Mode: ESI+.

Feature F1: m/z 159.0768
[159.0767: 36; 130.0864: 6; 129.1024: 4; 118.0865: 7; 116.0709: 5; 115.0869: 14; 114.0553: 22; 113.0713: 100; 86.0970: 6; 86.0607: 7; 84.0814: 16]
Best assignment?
Composition C6H11N2O3+; not identified further. Class: Carboxylic acids and derivatives. Elutes at 22 s.
Peak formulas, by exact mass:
159.0767: C6H11N2O3+ (precursor)
116.0709: C5H10NO2+ (loss of HNCO)
115.0869: C5H11N2O+ (loss of CO2)
114.0553: C5H8NO2+ (loss of CH3NO)
113.0713: C5H9N2O+ (loss of CH2O2)
86.0607: C4H8NO+ (loss of C2H3NO2)
84.0814: C5H10N+ (loss of CHNO3)

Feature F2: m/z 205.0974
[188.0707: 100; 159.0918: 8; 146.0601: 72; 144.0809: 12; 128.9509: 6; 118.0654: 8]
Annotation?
[M+H]+, C11H12N2O2, c1cccc2c(CC(N)C(=O)O)c[nH]c12, Tryptophan [level 2] Ambiguous: O=C(O)CNCc1c[nH]c2ccccc12 fits too. Elutes at 23 s.
Peak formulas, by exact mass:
188.0707: C11H10NO2+ (loss of NH3)
159.0918: C10H11N2+ (loss of CH2O2)
146.0601: C9H8NO+ (loss of C2H5NO)
144.0809: C10H10N+ (loss of CH3NO2)
118.0654: C8H8N+ (loss of C3H5NO2)

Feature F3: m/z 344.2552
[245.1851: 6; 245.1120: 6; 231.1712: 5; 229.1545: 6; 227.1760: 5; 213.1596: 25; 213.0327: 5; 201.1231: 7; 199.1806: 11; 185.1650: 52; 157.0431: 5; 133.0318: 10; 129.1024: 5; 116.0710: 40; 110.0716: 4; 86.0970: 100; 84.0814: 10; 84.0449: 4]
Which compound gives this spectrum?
C17H34N3O4+; most likely C17H33N3O4 as [M+H]+. No structure assigned. Elutes at 26 s.
Peak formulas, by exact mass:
231.1712: C11H23N2O3+
229.1545: C11H21N2O3+
227.1760: C12H23N2O2+
213.1596: C11H21N2O2+
201.1231: C9H17N2O3+
199.1806: C11H23N2O+
185.1650: C10H21N2O+
129.1024: C6H13N2O+
116.0710: C5H10NO2+
110.0716: C5H8N3+
86.0970: C5H12N+
84.0814: C5H10N+
84.0449: C4H6NO+

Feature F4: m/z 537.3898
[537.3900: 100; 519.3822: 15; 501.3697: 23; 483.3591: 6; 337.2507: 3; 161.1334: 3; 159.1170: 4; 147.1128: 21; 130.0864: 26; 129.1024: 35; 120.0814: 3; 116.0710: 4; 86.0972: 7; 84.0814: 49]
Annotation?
C30H53N2O6+; most likely C30H52N2O6 as [M+H]+. No structure assigned. Elutes at 233 s.
Peak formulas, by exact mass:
537.3900: C30H53N2O6+ (precursor)
501.3697: C30H49N2O4+ (loss of 2 H2O)
483.3591: C30H47N2O3+ (loss of 3 H2O)
161.1334: C12H17+
159.1170: C12H15+
147.1128: C6H15N2O2+
130.0864: C6H12NO2+
129.1024: C6H13N2O+
120.0814: C8H10N+
116.0710: C5H10NO2+
86.0972: C5H12N+
84.0814: C5H10N+

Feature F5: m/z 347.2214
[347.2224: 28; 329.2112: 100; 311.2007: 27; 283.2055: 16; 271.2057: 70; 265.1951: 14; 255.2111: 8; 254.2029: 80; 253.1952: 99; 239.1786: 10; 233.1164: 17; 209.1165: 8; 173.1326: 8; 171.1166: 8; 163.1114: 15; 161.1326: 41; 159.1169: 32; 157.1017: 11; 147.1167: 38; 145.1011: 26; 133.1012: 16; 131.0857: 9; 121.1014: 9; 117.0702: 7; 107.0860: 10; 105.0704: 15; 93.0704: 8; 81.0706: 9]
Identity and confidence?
Composition C21H31O4+; not identified further. Elutes at 239 s.
Peak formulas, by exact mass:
347.2224: C21H31O4+ (precursor)
329.2112: C21H29O3+ (loss of H2O)
311.2007: C21H27O2+ (loss of 2 H2O)
283.2055: C20H27O+ (loss of CH2O2 + H2O)
271.2057: C19H27O+ (loss of C2H4O3)
265.1951: C20H25+ (loss of CH6O4)
255.2111: C19H27+ (loss of C2H4O4)
254.2029: C19H26+•
253.1952: C19H25+ (loss of C2H6O4)
173.1326: C13H17+
171.1166: C13H15+
163.1114: C11H15O+
161.1326: C12H17+
159.1169: C12H15+
157.1017: C12H13+
147.1167: C11H15+
145.1011: C11H13+
133.1012: C10H13+
131.0857: C10H11+
117.0702: C9H9+
107.0860: C8H11+
105.0704: C8H9+
93.0704: C7H9+
81.0706: C6H9+

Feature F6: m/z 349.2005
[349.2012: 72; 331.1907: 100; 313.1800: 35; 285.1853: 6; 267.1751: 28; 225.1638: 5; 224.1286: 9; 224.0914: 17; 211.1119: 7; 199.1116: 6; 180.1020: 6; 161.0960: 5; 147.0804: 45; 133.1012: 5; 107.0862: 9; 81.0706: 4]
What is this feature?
Composition C20H29O5+; not identified further. Elutes at 245 s.
Peak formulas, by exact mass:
349.2012: C20H29O5+ (precursor)
331.1907: C20H27O4+ (loss of H2O)
313.1800: C20H25O3+ (loss of 2 H2O)
285.1853: C19H25O2+ (loss of CH2O2 + H2O)
267.1751: C19H23O+ (loss of CH6O4)
225.1638: C17H21+
199.1116: C14H15O+
161.0960: C11H13O+
147.0804: C10H11O+
133.1012: C10H13+
107.0862: C8H11+
81.0706: C6H9+

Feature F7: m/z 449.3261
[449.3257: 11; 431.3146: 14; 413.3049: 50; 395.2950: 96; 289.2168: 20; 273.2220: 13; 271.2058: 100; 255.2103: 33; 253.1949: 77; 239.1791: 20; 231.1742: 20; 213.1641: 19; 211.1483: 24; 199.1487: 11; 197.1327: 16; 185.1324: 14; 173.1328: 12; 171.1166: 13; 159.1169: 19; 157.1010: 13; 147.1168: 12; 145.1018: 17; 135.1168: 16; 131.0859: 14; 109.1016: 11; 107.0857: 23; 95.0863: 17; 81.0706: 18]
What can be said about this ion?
Level 3: related to the [M+H-H2O]+ ion of 2b-Hydroxycholate, CC(CCC(=O)O)C1CCC2C3C(O)CC4CC(O)C(O)CC4(C)C3CC(O)C12C, with +C3H6 (+42.0470 Da). That gives C27H45O5+. The link is tentative. Elutes at 261 s.
Peak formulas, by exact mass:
449.3257: C27H45O5+ (precursor)
413.3049: C27H41O3+ (loss of 2 H2O)
395.2950: C27H39O2+ (loss of 3 H2O)
289.2168: C19H29O2+
271.2058: C19H27O+
255.2103: C19H27+
239.1791: C18H23+
213.1641: C16H21+
211.1483: C16H19+
199.1487: C15H19+
197.1327: C15H17+
185.1324: C14H17+
173.1328: C13H17+
171.1166: C13H15+
159.1169: C12H15+
157.1010: C12H13+
147.1168: C11H15+
145.1018: C11H13+
131.0859: C10H11+
107.0857: C8H11+
95.0863: C7H11+

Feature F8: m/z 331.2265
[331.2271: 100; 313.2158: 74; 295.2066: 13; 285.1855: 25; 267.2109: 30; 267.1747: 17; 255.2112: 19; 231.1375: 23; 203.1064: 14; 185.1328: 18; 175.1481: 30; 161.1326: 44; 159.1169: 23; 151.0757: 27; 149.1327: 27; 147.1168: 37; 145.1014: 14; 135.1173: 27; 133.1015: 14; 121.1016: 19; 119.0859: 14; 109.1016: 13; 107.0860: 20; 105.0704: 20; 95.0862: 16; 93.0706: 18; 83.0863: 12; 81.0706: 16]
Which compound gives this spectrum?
Composition C21H31O3+; not identified further. Elutes at 274 s.
Peak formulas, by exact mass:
331.2271: C21H31O3+ (precursor)
313.2158: C21H29O2+ (loss of H2O)
295.2066: C21H27O+ (loss of 2 H2O)
285.1855: C19H25O2+ (loss of C2H6O)
267.2109: C20H27+ (loss of CH2O2 + H2O)
267.1747: C19H23O+ (loss of C2H8O2)
255.2112: C19H27+ (loss of C2H4O3)
231.1375: C15H19O2+
203.1064: C13H15O2+
185.1328: C14H17+
175.1481: C13H19+
161.1326: C12H17+
159.1169: C12H15+
151.0757: C9H11O2+
149.1327: C11H17+
147.1168: C11H15+
145.1014: C11H13+
133.1015: C10H13+
119.0859: C9H11+
109.1016: C8H13+
107.0860: C8H11+
105.0704: C8H9+
95.0862: C7H11+
93.0706: C7H9+
83.0863: C6H11+
81.0706: C6H9+

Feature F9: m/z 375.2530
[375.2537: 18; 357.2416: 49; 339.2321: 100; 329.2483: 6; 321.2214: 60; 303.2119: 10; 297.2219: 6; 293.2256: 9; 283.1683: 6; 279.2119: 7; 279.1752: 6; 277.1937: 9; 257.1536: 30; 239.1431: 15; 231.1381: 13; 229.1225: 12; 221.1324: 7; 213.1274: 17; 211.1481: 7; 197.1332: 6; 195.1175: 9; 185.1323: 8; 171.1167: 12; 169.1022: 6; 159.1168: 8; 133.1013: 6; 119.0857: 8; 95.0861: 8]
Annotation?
Level 3: related to the [M+H-H2O]+ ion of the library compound, CC(C=CC(=O)O)C1CCC2C3C(O)C(O)C4CC(O)CCC4(C)C3CCC12C, with -CH2 (-14.0157 Da). That gives C23H35O4+. The link is tentative. Elutes at 276 s.
Peak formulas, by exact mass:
375.2537: C23H35O4+ (precursor)
357.2416: C23H33O3+ (loss of H2O)
339.2321: C23H31O2+ (loss of 2 H2O)
321.2214: C23H29O+ (loss of 3 H2O)
303.2119: C23H27+ (loss of H8O4)
297.2219: C21H29O+ (loss of C2H6O3)
279.2119: C21H27+ (loss of C2H8O4)
279.1752: C20H23O+ (loss of C3H12O3)
257.1536: C17H21O2+
231.1381: C15H19O2+
229.1225: C15H17O2+
213.1274: C15H17O+
211.1481: C16H19+
197.1332: C15H17+
195.1175: C15H15+
185.1323: C14H17+
171.1167: C13H15+
169.1022: C13H13+
159.1168: C12H15+
133.1013: C10H13+
119.0857: C9H11+

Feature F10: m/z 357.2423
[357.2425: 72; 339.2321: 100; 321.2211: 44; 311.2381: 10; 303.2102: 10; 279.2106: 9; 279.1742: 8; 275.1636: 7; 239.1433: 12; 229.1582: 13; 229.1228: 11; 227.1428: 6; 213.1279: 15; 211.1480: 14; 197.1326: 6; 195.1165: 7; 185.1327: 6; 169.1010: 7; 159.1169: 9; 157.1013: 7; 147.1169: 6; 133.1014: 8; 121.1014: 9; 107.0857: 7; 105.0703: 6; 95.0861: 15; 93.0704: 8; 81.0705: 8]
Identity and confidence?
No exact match. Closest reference: 12-Ketolithocholic acid, CC(CCC(=O)O)C1CCC2C3CCC4CC(O)CCC4(C)C3CC(=O)C12C ([M+H-H2O]+ 373.2737), shifted by -16.0313 (-CH4). That gives C23H33O3+. The scaffold is a hypothesis. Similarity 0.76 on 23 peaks. May be an in-source fragment of F9. Elutes at 276 s.
Peak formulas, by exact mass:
357.2425: C23H33O3+ (precursor)
339.2321: C23H31O2+ (loss of H2O)
321.2211: C23H29O+ (loss of 2 H2O)
311.2381: C22H31O+ (loss of CH2O2)
303.2102: C23H27+ (loss of 3 H2O)
279.2106: C21H27+ (loss of C2H6O3)
239.1433: C17H19O+
229.1582: C16H21O+
227.1428: C16H19O+
213.1279: C15H17O+
211.1480: C16H19+
197.1326: C15H17+
195.1165: C15H15+
185.1327: C14H17+
169.1010: C13H13+
159.1169: C12H15+
157.1013: C12H13+
147.1169: C11H15+
133.1014: C10H13+
107.0857: C8H11+
105.0703: C8H9+
95.0861: C7H11+
93.0704: C7H9+
81.0705: C6H9+

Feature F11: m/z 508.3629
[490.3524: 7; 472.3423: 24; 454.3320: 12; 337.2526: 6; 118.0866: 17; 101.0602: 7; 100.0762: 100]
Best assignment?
C29H50NO6+; most likely C29H49NO6 as [M+H]+. No structure assigned. Class: Steroids and steroid derivatives. Elutes at 277 s.
Peak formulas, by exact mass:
490.3524: C29H48NO5+ (loss of H2O)
472.3423: C29H46NO4+ (loss of 2 H2O)
454.3320: C29H44NO3+ (loss of 3 H2O)
118.0866: C5H12NO2+
101.0602: C5H9O2+
100.0762: C5H10NO+

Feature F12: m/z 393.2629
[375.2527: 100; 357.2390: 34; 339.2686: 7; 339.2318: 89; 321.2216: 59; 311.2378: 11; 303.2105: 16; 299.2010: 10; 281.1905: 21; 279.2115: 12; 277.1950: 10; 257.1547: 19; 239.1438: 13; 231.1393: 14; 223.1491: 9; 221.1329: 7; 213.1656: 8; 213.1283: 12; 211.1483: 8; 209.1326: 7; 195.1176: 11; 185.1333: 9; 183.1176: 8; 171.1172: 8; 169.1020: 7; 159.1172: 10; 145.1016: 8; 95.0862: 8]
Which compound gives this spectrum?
C23H37O5+; most likely C23H36O5 as [M+H]+. No structure assigned. Elutes at 277 s.
Peak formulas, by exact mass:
375.2527: C23H35O4+ (loss of H2O)
339.2318: C23H31O2+ (loss of 3 H2O)
321.2216: C23H29O+ (loss of H8O4)
311.2378: C22H31O+ (loss of CH6O4)
303.2105: C23H27+ (loss of H10O5)
299.2010: C20H27O2+ (loss of C3H10O3)
281.1905: C20H25O+
279.2115: C21H27+
277.1950: C21H25+
231.1393: C15H19O2+
213.1283: C15H17O+
211.1483: C16H19+
209.1326: C16H17+
195.1176: C15H15+
185.1333: C14H17+
183.1176: C14H15+
171.1172: C13H15+
169.1020: C13H13+
159.1172: C12H15+
145.1016: C11H13+
95.0862: C7H11+
Structure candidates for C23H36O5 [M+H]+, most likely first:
0.48 CC(CC(=O)O)C1CCC2C3C(=O)CC4CC(O)CCC4(C)C3CC(O)C12C
0.06 CC(CCC(=O)O)C1CCC2C3C(O)CC4CC(O)CCC4(C)C3CC3OC312
0.04 20,22-dihydrodigoxigenin, CC12CCC(O)CC1CCC1C2CC(O)C2(C)C(C3COC(=O)C3)CCC12O
0.03 CC(CCC(=O)O)C1CCC2C3CCC4CC(O)CCC4(C)C3C(=O)C(O)C12
0.39 none of these

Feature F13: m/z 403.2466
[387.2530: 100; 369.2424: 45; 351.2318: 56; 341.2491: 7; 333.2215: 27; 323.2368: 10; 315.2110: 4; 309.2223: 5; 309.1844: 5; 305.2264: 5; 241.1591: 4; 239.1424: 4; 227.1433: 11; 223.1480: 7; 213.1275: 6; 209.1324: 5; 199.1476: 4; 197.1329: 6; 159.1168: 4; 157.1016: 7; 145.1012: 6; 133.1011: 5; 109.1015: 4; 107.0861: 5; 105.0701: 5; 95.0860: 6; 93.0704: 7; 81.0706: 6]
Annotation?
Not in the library, but it fragments like 3a-7,12-diketo-cholanic-acid (CC(CCC(=O)O)C1CCC2C3C(=O)CC4CC(O)CCC4(C)C3CC(=O)C12C) offset by -2.0157 = -H2. Ion C24H35O5+, neutral C24H34O5. The scaffold is a hypothesis. Elutes at 281 s.
Peak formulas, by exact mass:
341.2491: C23H33O2+ (loss of CH2O3)
323.2368: C23H31O+ (loss of CH4O4)
309.1844: C21H25O2+ (loss of C3H10O3)
305.2264: C23H29+ (loss of CH6O5)
227.1433: C16H19O+
223.1480: C17H19+
213.1275: C15H17O+
209.1324: C16H17+
199.1476: C15H19+
197.1329: C15H17+
159.1168: C12H15+
157.1016: C12H13+
145.1012: C11H13+
133.1011: C10H13+
109.1015: C8H13+
107.0861: C8H11+
105.0701: C8H9+
95.0860: C7H11+
93.0704: C7H9+

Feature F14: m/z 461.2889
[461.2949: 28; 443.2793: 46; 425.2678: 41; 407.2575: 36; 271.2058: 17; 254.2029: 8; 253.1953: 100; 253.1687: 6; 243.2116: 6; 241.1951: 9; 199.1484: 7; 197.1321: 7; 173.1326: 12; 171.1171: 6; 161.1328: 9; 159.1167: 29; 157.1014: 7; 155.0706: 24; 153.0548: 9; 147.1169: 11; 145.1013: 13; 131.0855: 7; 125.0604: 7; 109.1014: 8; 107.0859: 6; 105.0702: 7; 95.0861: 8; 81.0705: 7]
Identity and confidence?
Composition C27H41O6+; not identified further. Class: Steroids and steroid derivatives. Elutes at 285 s.
Peak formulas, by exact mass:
461.2949: C27H41O6+ (precursor)
443.2793: C27H39O5+ (loss of H2O)
425.2678: C27H37O4+ (loss of 2 H2O)
407.2575: C27H35O3+ (loss of 3 H2O)
271.2058: C19H27O+
253.1953: C19H25+
243.2116: C18H27+
241.1951: C18H25+
199.1484: C15H19+
197.1321: C15H17+
173.1326: C13H17+
171.1171: C13H15+
161.1328: C12H17+
159.1167: C12H15+
157.1014: C12H13+
155.0706: C8H11O3+
153.0548: C8H9O3+
147.1169: C11H15+
145.1013: C11H13+
131.0855: C10H11+
125.0604: C7H9O2+
109.1014: C8H13+
107.0859: C8H11+
105.0702: C8H9+
95.0861: C7H11+
81.0705: C6H9+

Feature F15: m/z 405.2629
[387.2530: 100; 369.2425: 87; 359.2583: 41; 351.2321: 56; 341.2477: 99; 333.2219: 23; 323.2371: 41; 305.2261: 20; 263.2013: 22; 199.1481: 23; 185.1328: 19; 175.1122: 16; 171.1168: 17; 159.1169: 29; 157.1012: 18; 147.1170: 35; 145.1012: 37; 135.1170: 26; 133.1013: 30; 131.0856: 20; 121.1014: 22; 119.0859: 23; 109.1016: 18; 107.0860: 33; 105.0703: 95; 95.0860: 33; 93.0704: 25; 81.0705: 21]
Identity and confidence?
Level 3: related to the [M+H-H2O]+ ion of cholic acid, CC(CCC(=O)O)C1CCC2C3C(O)CC4CC(O)CCC4(C)C3CC(O)C12C, with +O -H2 (+13.9793 Da). That gives C24H37O5+. The link is tentative. Elutes at 302 s.
Peak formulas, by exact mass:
387.2530: C24H35O4+ (loss of H2O)
369.2425: C24H33O3+ (loss of 2 H2O)
351.2321: C24H31O2+ (loss of 3 H2O)
323.2371: C23H31O+ (loss of CH6O4)
199.1481: C15H19+
185.1328: C14H17+
175.1122: C12H15O+
171.1168: C13H15+
159.1169: C12H15+
157.1012: C12H13+
147.1170: C11H15+
145.1012: C11H13+
133.1013: C10H13+
131.0856: C10H11+
119.0859: C9H11+
109.1016: C8H13+
107.0860: C8H11+
105.0703: C8H9+
95.0860: C7H11+
93.0704: C7H9+
81.0705: C6H9+

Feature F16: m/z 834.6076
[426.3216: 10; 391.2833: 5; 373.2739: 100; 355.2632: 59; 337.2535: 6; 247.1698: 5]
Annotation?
Composition C48H84NO10+; not identified further. Elutes at 308 s.
Peak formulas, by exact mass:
426.3216: C24H44NO5+
373.2739: C24H37O3+
355.2632: C24H35O2+
337.2535: C24H33O+
247.1698: C16H23O2+

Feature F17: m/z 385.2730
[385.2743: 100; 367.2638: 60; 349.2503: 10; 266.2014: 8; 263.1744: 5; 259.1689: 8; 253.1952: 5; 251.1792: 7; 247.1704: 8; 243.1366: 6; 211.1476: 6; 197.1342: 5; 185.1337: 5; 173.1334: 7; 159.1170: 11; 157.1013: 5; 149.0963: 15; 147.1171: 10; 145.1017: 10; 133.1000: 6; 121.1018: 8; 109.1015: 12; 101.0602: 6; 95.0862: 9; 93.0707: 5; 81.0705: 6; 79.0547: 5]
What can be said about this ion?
Composition C25H37O3+; not identified further. Class: Steroids and steroid derivatives. Elutes at 313 s.
Peak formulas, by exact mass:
385.2743: C25H37O3+ (precursor)
367.2638: C25H35O2+ (loss of H2O)
259.1689: C17H23O2+
253.1952: C19H25+
251.1792: C19H23+
247.1704: C16H23O2+
211.1476: C16H19+
185.1337: C14H17+
173.1334: C13H17+
159.1170: C12H15+
157.1013: C12H13+
149.0963: C10H13O+
147.1171: C11H15+
145.1017: C11H13+
109.1015: C8H13+
101.0602: C5H9O2+
95.0862: C7H11+
93.0707: C7H9+
81.0705: C6H9+
79.0547: C6H7+

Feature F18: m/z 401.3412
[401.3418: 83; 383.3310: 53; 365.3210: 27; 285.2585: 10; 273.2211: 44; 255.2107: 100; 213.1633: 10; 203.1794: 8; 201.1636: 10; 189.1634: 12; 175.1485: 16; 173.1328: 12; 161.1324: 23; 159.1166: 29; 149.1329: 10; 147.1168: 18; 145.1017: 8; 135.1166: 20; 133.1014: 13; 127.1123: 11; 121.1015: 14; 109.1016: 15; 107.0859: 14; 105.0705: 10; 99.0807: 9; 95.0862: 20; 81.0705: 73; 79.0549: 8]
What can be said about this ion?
Composition C27H45O2+; not identified further. Elutes at 317 s.
Peak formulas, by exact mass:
401.3418: C27H45O2+ (precursor)
383.3310: C27H43O+ (loss of H2O)
365.3210: C27H41+ (loss of 2 H2O)
285.2585: C21H33+
273.2211: C19H29O+
255.2107: C19H27+
213.1633: C16H21+
203.1794: C15H23+
201.1636: C15H21+
189.1634: C14H21+
175.1485: C13H19+
173.1328: C13H17+
161.1324: C12H17+
159.1166: C12H15+
149.1329: C11H17+
147.1168: C11H15+
145.1017: C11H13+
133.1014: C10H13+
127.1123: C8H15O+
109.1016: C8H13+
107.0859: C8H11+
105.0705: C8H9+
99.0807: C6H11O+
95.0862: C7H11+
81.0705: C6H9+
79.0549: C6H7+

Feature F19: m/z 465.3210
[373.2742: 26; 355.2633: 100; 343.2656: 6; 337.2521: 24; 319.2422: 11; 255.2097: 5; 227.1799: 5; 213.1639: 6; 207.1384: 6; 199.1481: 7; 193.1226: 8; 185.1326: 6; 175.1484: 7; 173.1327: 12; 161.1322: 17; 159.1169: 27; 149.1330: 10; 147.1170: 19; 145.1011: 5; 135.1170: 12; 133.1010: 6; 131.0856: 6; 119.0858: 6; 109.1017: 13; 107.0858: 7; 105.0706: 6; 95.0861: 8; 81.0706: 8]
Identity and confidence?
Composition C27H45O6+; not identified further. Elutes at 321 s.
Peak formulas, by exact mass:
373.2742: C24H37O3+ (loss of C3H8O3)
355.2633: C24H35O2+
337.2521: C24H33O+
319.2422: C24H31+
227.1799: C17H23+
213.1639: C16H21+
207.1384: C13H19O2+
199.1481: C15H19+
193.1226: C12H17O2+
185.1326: C14H17+
175.1484: C13H19+
173.1327: C13H17+
161.1322: C12H17+
159.1169: C12H15+
149.1330: C11H17+
147.1170: C11H15+
145.1011: C11H13+
133.1010: C10H13+
131.0856: C10H11+
119.0858: C9H11+
109.1017: C8H13+
107.0858: C8H11+
105.0706: C8H9+
95.0861: C7H11+
81.0706: C6H9+

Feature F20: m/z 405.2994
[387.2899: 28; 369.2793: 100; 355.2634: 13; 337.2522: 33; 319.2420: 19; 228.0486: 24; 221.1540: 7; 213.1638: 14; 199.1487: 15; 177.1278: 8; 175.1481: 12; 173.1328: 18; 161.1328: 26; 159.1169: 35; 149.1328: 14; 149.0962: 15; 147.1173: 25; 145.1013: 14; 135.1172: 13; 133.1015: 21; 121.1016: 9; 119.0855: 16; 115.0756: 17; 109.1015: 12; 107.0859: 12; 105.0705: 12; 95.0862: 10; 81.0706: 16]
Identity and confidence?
Composition C25H41O4+; not identified further. Elutes at 321 s.
Peak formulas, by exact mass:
387.2899: C25H39O3+ (loss of H2O)
369.2793: C25H37O2+ (loss of 2 H2O)
355.2634: C24H35O2+ (loss of CH6O2)
337.2522: C24H33O+ (loss of CH8O3)
319.2420: C24H31+ (loss of CH10O4)
221.1540: C14H21O2+
213.1638: C16H21+
199.1487: C15H19+
177.1278: C12H17O+
175.1481: C13H19+
173.1328: C13H17+
161.1328: C12H17+
159.1169: C12H15+
149.1328: C11H17+
149.0962: C10H13O+
147.1173: C11H15+
145.1013: C11H13+
133.1015: C10H13+
119.0855: C9H11+
115.0756: C6H11O2+
109.1015: C8H13+
107.0859: C8H11+
105.0705: C8H9+
95.0862: C7H11+
81.0706: C6H9+

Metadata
Organism: Mus musculus
Acquired on: Q Exactive
Material: feces
Treatment: iron-deficient diet
Health: healthy
Time: day 61
Method: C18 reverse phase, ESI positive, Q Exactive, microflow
Extract: methanol-water (4:1)
Project: 09182020 Mouse diet study microflow
